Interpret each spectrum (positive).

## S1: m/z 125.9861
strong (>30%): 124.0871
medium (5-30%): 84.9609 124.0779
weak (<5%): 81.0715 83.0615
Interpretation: Unknown. Elutes at 570 s.

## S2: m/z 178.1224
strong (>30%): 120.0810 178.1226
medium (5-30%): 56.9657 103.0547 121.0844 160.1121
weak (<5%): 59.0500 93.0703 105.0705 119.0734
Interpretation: The ion is C11H16NO+. Confidence 1.00. Elutes at 141 s.
Assigned peaks: m/z 178.1226 C11H16NO+ (precursor); m/z 160.1121 C11H14N+ (loss of H2O); m/z 120.0810 C8H10N+ (loss of C3H6O); m/z 103.0547 C8H7+ (loss of C3H9NO); m/z 59.0500 C3H7O+

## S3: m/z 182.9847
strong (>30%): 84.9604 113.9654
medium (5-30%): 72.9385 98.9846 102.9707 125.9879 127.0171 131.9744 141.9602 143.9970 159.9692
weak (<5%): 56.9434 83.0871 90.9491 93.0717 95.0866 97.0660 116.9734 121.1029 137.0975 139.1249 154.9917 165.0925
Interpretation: No annotation. Elutes at 460 s.

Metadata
Species named by the depositors: Law enforcement seizures, Powder
Study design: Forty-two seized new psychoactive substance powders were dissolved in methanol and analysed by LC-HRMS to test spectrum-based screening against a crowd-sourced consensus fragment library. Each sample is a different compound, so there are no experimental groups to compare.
Extract: methanol
Material: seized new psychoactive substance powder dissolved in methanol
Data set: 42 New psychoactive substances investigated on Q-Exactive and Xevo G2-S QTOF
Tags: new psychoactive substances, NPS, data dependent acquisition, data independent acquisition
